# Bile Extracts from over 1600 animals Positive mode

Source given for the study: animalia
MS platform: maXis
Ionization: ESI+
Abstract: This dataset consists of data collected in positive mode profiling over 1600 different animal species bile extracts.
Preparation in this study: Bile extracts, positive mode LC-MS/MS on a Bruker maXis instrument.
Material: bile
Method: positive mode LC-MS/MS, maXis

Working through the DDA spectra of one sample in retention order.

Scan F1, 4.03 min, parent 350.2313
116.071:51[C5H10NO2+] 147.120:31 153.021:21 159.115:21 215.069:27 217.158:999[C15H21O+] 218.162:212 235.170:389[C15H23O2+] 236.173:53 243.065:29 271.059:465 272.062:76
-> Composition C20H32NO4+; not identified further. Estimated probability 0.97.

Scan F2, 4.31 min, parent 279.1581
105.071:101 107.085:122[C8H11+] 119.086:108[C9H11+] 121.060:104 121.102:160 135.080:408[C9H11O+] 145.098:355 149.024:151[C8H5O3+] 149.091:105 157.100:128[C12H13+] 159.080:360[C11H11O+] 159.116:369[C12H15+] 161.095:301[C11H13O+] 163.113:768 164.116:177 173.131:143[C13H17+] 177.127:615[C12H17O+] 187.111:103[C13H15O+] 191.141:128 201.123:287 219.137:999[C14H19O2+] 220.143:424
-> Composition C16H23O4+; not identified further. Estimated probability 1.00.

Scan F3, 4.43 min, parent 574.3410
126.022:219[C2H8NO3S+] 145.101:236[C11H13+] 169.100:123[C13H13+] 209.132:312[C16H17+] 211.147:337[C16H19+] 225.164:160[C17H21+] 250.110:274[C10H20NO4S+] 251.180:329[C19H23+] 253.194:393[C19H25+] 267.212:124[C17H31S+] 269.189:127[C19H25O+] 279.210:145[C21H27+] 295.203:152[C21H27O+] 349.287:131[C26H37+] 377.282:715[C27H37O+] 378.285:224 395.292:216[C27H39O2+] 420.219:169 502.298:999[C29H44NO4S+] 503.301:344 520.310:583[C29H46NO5S+] 521.309:170[C26H49O8S+]
-> Likely formula C29H51NO8S ([M+H]+, ion C29H52NO8S+). Class: Steroids and steroid derivatives. Estimated probability 0.97.

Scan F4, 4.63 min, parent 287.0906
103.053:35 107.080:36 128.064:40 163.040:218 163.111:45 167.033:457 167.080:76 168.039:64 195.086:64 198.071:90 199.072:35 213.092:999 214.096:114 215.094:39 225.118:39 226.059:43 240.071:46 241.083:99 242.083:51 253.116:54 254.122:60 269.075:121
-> Unassigned.

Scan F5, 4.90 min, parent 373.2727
105.071:251 107.086:714[C8H11+] 109.101:585[C8H13+] 119.086:420[C9H11+] 121.098:559 135.117:830[C10H15+] 145.102:462[C11H13+] 147.116:999[C11H15+] 149.128:723 155.071:261[C8H11O3+] 159.116:378[C12H15+] 161.132:557[C12H17+] 163.148:350[C12H19+] 175.150:358 199.148:294[C15H19+] 201.163:484[C15H21+] 215.179:692[C16H23+] 219.169:325 229.197:283 263.165:484[C16H23O3+] 291.192:250[C18H27O3+] 373.274:693[C24H37O3+ (precursor)]
-> Composition C24H37O3+; not identified further. Class: Steroids and steroid derivatives. Possibly formed in the source. Estimated probability 0.99.

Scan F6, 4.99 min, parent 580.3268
148.004:999 149.006:36 150.004:41[C3H4NO6+] 161.128:23 173.983:94 204.026:63 228.024:23 244.062:23 295.055:51 524.308:31 526.295:215 527.305:60 528.286:26 544.190:35 544.304:740 545.309:305 546.306:89 562.310:112 563.312:42 577.334:23 578.296:28 578.348:30
-> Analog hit: Taurodeoxycholic acid | CC(CCC(=O)NCCS(=O)(=O)O)C1CCC2C3CCC4CC(O)CCC4(C)C3CC(O)C12C | [M+Na]+ | delta +58.0419 | +C3H6O. Ion C29H51NNaO7S+, neutral C29H51NO7S. Treat the relationship as a lead only.

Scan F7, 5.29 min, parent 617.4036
121.101:377[C9H13+] 133.100:325[C10H13+] 135.117:320[C10H15+] 141.018:370[C6H5O4+] 147.116:340[C11H15+] 149.133:521 159.028:412[C6H7O5+] 161.132:487[C12H17+] 163.147:458[C12H19+] 175.149:580[C13H19+] 177.166:477 187.148:446[C14H19+] 189.161:547 201.165:500[C15H21+] 203.180:999[C15H23+] 215.180:598[C16H23+] 217.195:476[C16H25+] 219.173:496[C15H23O+] 229.193:460[C17H25+] 247.203:320[C17H27O+] 423.364:543[C30H47O+] 540.007:341
-> Composition C36H57O8+; not identified further. Estimated probability 1.00.
Possible structures for C36H58O9 [M+H-H2O]+ (probability): soyasapogenol B 3-O-beta-glucuronide, CC1(C)CC(O)C2(C)CCC3(C)C(=CCC4C5(C)CCC(OC6OC(C(=O)O)C(O)C(O)C6O)C(C)(CO)C5CCC43C)C2C1 22%; not listed 78%

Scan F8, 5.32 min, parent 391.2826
95.087:187 135.117:303[C10H15+] 149.133:220[C11H17+] 157.101:172[C12H13+] 159.119:390 161.134:208 163.108:192 173.132:205[C13H17+] 185.131:217[C14H17+] 187.146:231 189.162:179[C14H21+] 199.149:364[C15H19+] 201.163:199[C15H21+] 213.161:284 227.143:366 227.179:290[C17H23+] 231.173:195[C16H23O+] 241.192:222 319.243:280[C24H31+] 337.250:682[C24H33O+] 355.261:999[C24H35O2+] 356.259:211
-> Likely formula C24H38O4 ([M+H]+, ion C24H39O4+). Class: Steroids and steroid derivatives. Estimated probability 0.94.
Possible structures for C24H38O4 [M+H]+ (probability): 3a,7k-chenodeoxy-cholic-acid, CC(CCC(=O)O)C1CCC2C3C(=O)CC4CC(O)CCC4(C)C3CCC12C 23%; 3alpha,12beta-Dihydroxy-5beta-chol-6-en-24-oic Acid, CC(CCC(=O)O)C1CCC2C3C=CC4CC(O)CCC4(C)C3CC(O)C12C 12%; CC(CCC(=O)O)C1CCC2C3CC(=O)C4CC(O)CCC4(C)C3CCC12C 10%; 1alpha-Hydroxy-3-oxo-5beta-cholan-24-oic Acid, CC(CCC(=O)O)C1CCC2C3CCC4CC(=O)CC(O)C4(C)C3CCC12C 4%; 3beta-Hydroxy-11-oxo-5beta-cholan-24-oic Acid, CC(CCC(=O)O)C1CCC2C3CCC4CC(O)CCC4(C)C3C(=O)CC12C 3%; not listed 48%

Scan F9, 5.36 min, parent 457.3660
107.084:540[C8H11+] 109.100:437[C8H13+] 119.087:416 121.100:567[C9H13+] 133.101:668[C10H13+] 135.117:531[C10H15+] 145.099:418 147.116:668[C11H15+] 149.133:485[C11H17+] 159.116:680[C12H15+] 161.132:700[C12H17+] 173.130:474 175.148:669[C13H19+] 177.163:585[C13H21+] 187.147:525[C14H19+] 189.162:999[C14H21+] 191.179:554[C14H23+] 201.163:847[C15H21+] 203.176:714 205.158:424[C14H21O+] 215.177:735[C16H23+] 219.174:771[C15H23O+]
-> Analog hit: Soyaspongenol C | CC1(C)C=CC2(C)CCC3(C)C(=CCC4C5(C)CCC(O)C(C)(CO)C5CCC43C)C2C1 | [M+H]+ | delta +15.9949 | +O. Ion C30H49O3+, neutral C30H48O3. The formula is firmer than the structure.

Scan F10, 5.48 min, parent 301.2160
105.069:120[C8H9+] 109.102:147[C8H13+] 121.100:150[C9H13+] 133.099:206 143.086:199[C11H11+] 145.101:159[C11H13+] 161.126:108 171.109:106 173.130:144 185.134:131 199.150:150 201.162:159[C15H21+] 203.148:224 212.153:194 219.172:999[C15H23O+] 220.175:113 233.150:324 239.257:180 240.183:164 255.210:540[C19H27+] 256.214:223 301.218:137[C20H29O2+ (precursor)]
-> Composition C20H29O2+; not identified further. Estimated probability 0.99.

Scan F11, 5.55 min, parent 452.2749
98.986:38 104.106:58[C5H14NO+] 107.085:26 109.099:83 121.098:30 135.114:46 149.135:54 153.112:31 155.014:30 155.113:25 180.140:35 184.072:73[C5H15NO4P+] 189.156:26 219.216:38 231.171:28 237.228:36 280.263:350[C18H34NO+] 281.262:60 282.265:25 311.256:999[C19H35O3+] 312.265:186 313.258:28
-> Composition C21H43NO7P+; not identified further. Class: Glycerophospholipids. Estimated probability 1.00.

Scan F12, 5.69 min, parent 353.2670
95.084:425[C7H11+] 105.069:208[C8H9+] 107.086:335[C8H11+] 109.099:440 117.070:135[C9H9+] 119.083:221 121.102:465 123.117:185[C9H15+] 131.085:356[C10H11+] 133.098:286 135.117:296[C10H15+] 145.102:413 147.117:249[C11H15+] 149.132:454[C11H17+] 159.119:280 161.133:191 163.147:214[C12H19+] 173.132:376[C13H17+] 187.149:377[C14H19+] 243.209:288[C18H27+] 261.221:999[C18H29O+] 262.229:173
-> Likely formula C21H36O4 ([M+H]+, ion C21H37O4+). Estimated probability 0.95.

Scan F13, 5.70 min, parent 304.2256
95.089:44 97.059:22 98.059:46[C5H8NO+] 109.100:33 133.101:25 145.099:32 172.142:20 189.162:21 191.086:22 203.143:238[C14H19O+] 204.151:56 218.123:26 219.175:999[C15H23O+] 220.177:237 254.283:71 266.277:32 284.295:86
-> Composition C19H30NO2+; not identified further. Estimated probability 0.96.

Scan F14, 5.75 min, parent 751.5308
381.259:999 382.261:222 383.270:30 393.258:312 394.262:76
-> No annotation.

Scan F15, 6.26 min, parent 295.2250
95.049:251[C6H7O+] 95.087:147 97.067:125 105.065:189 107.048:171[C7H7O+] 107.082:253 109.100:270[C8H13+] 119.086:127[C9H11+] 121.101:198[C9H13+] 131.086:145[C10H11+] 133.102:225 135.116:130[C10H15+] 143.085:130[C11H11+] 147.113:241 151.110:999[C10H15O+] 153.124:200 161.133:206[C12H17+] 163.111:236[C11H15O+] 165.127:278[C11H17O+] 179.145:343 277.215:240[C18H29O2+] 293.294:440
-> Composition C18H31O3+; not identified further. Estimated probability 0.98.

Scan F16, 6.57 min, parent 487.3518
130.065:29 132.082:47 144.076:23 146.059:119[C9H8NO+] 159.091:266[C10H11N2+] 160.096:44 170.061:24 187.083:26 188.070:999[C11H10NO2+] 189.075:96 205.096:162[C11H13N2O2+] 325.215:23
-> Composition C29H47N2O4+; not identified further. Class: Carboxylic acids and derivatives. Estimated probability 1.00.

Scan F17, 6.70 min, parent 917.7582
147.116:100[C11H15+] 175.146:140[C13H19+] 177.161:208 189.162:198 195.170:96 203.181:270 207.175:168 215.179:140[C16H23+] 217.192:88 219.173:153[C15H23O+] 221.188:165[C15H25O+] 229.197:123 233.190:178[C16H25O+] 247.207:151 257.225:118[C19H29+] 365.318:94[C27H41+] 383.331:135[C27H43O+] 405.342:88 423.357:688 424.370:191 441.372:999[C30H49O2+] 442.362:197
-> Composition C60H101O6+; not identified further. Estimated probability 0.97.

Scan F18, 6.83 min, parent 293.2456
95.085:999[C7H11+] 105.062:93 105.074:127 107.084:412[C8H11+] 109.101:757[C8H13+] 117.069:103[C9H9+] 119.085:126[C9H11+] 121.100:303[C9H13+] 123.115:100 131.085:383[C10H11+] 135.116:287[C10H15+] 145.098:136 147.117:242[C11H15+] 149.130:255 159.116:213[C12H15+] 163.113:103 163.147:105[C12H19+] 173.133:214 187.144:105 191.142:97[C13H19O+] 243.209:129[C18H27+] 261.218:217
-> Composition C19H33O2+; not identified further. Estimated probability 1.00.

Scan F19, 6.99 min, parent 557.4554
95.084:421 107.086:154[C8H11+] 109.100:999[C8H13+] 121.099:200 123.116:670[C9H15+] 133.100:151[C10H13+] 135.118:245 137.130:221 147.115:150[C11H15+] 149.132:307[C11H17+] 161.133:179[C12H17+] 163.147:301[C12H19+] 173.136:170 187.147:258[C14H19+] 209.150:150 223.168:187[C14H23O2+] 237.182:150 261.220:157[C18H29O+] 279.230:921[C18H31O2+] 280.232:164 331.260:145[C22H35O2+] 557.450:208[C36H61O4+ (precursor)]
-> Composition C36H61O4+; not identified further. Class: Fatty Acyls. Estimated probability 1.00.

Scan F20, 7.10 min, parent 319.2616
95.086:178[C7H11+] 105.069:451[C8H9+] 107.085:634[C8H11+] 109.100:174[C8H13+] 119.088:237 121.071:125 121.099:513 131.086:245[C10H11+] 133.098:272 135.116:999[C10H15+] 136.115:137 145.105:205 147.115:215[C11H15+] 149.131:407[C11H17+] 159.114:246 161.133:223[C12H17+] 163.150:218 171.119:128 175.152:113 185.126:128 277.213:294[C18H29O2+] 278.216:125
-> Composition C21H35O2+; not identified further. Estimated probability 1.00.

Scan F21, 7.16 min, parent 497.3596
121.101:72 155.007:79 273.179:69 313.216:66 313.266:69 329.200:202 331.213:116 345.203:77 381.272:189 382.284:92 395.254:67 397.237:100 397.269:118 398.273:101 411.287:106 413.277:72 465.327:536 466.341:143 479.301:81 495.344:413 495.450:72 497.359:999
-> Unknown.

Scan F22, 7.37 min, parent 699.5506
175.110:26 289.174:42 359.252:150[C21H36NaO3+] 360.259:73 361.268:999[C21H38NaO3+] 362.275:239 363.265:22 369.291:56 375.246:39 613.424:20 655.494:73[C39H68NaO6+] 696.438:21 697.534:466 699.548:66[C42H76NaO6+ (precursor)]
-> Composition C42H76NaO6+; not identified further. Estimated probability 0.99.

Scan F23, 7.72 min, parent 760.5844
184.073:999[C5H15NO4P+] 185.076:66 381.296:283[C23H41O4+] 382.298:85 401.265:126 402.268:24
-> Lipid: PC 34:1 (C42H82NO8P, [M+H]+). Only the total of carbons and double bonds is known.

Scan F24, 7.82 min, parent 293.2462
95.085:999[C7H11+] 96.085:109 105.068:186 107.085:260[C8H11+] 109.065:115[C7H9O+] 109.099:740 119.084:166[C9H11+] 121.099:365 123.116:286[C9H15+] 131.086:328[C10H11+] 133.100:218[C10H13+] 135.116:127[C10H15+] 137.131:201 145.101:370[C11H13+] 147.118:151 149.132:145[C11H17+] 159.116:212[C12H15+] 163.100:107 173.130:169 187.147:253 243.210:145[C18H27+] 261.217:123
-> Composition C19H33O2+; not identified further. Estimated probability 1.00.

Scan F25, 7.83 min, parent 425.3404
105.070:501[C8H9+] 107.086:808[C8H11+] 109.103:939 119.084:480[C9H11+] 121.099:560 123.115:502[C9H15+] 133.099:683 135.115:596[C10H15+] 145.103:737 147.117:999[C11H15+] 149.130:594 159.118:712 161.132:811[C12H17+] 173.134:464 175.149:640[C13H19+] 187.146:880[C14H19+] 189.163:391[C14H21+] 201.162:631[C15H21+] 203.177:480 213.163:436[C16H21+] 215.180:603[C16H23+] 227.176:486
-> Composition C29H45O2+; not identified further. Class: Prenol lipids. Estimated probability 0.99.

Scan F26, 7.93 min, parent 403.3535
95.086:300[C7H11+] 107.083:139 109.103:570 111.080:168[C7H11O+] 111.117:136[C8H15+] 121.101:280[C9H13+] 123.118:195 135.115:259[C10H15+] 137.132:138[C10H17+] 147.118:142 149.132:384[C11H17+] 163.148:228[C12H19+] 177.143:104 179.144:108 191.178:175[C14H23+] 193.155:94 203.180:106[C15H23+] 205.195:999[C15H25+] 206.201:143 221.188:96[C15H25O+] 385.347:105[C27H45O+] 403.350:254
-> Composition C27H47O2+; not identified further. Estimated probability 0.99.

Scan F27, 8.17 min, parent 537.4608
130.086:108[C6H12NO2+] 173.093:61[C7H13N2O3+] 212.237:59[C14H30N+] 226.249:102 278.282:602[C19H36N+] 279.284:139 280.297:97[C19H38N+] 295.308:75[C19H39N2+] 296.297:89 324.290:57[C20H38NO2+] 337.321:215[C21H41N2O+] 338.305:276[C21H40NO2+] 339.309:65 341.247:56 341.314:679[C20H41N2O2+] 342.316:155 383.319:86 495.351:82 495.450:999[C30H59N2O3+] 496.453:361 497.458:68 535.385:43
-> Likely formula C32H60N2O4 ([M+H]+, ion C32H61N2O4+). Class: Carboxylic acids and derivatives. This ion alone may not settle the call. Estimated probability 0.91.

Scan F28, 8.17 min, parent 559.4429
161.135:19 165.091:18[C10H13O2+] 278.274:19 304.294:19 317.289:16 345.290:19[C22H37N2O+] 349.212:33 359.301:350[C21H40N2NaO+] 360.210:34 360.285:347[C21H39NNaO2+] 361.291:78 364.301:16 365.294:16 405.307:143 406.313:50 513.423:16 517.432:114[C30H58N2NaO3+] 518.430:32 519.453:61[C32H59N2O3+] 541.422:20 557.429:39 559.444:999[C32H60N2NaO4+ (precursor)]
-> Likely formula C32H60N2O4 ([M+Na]+, ion C32H60N2NaO4+). Estimated probability 0.92.
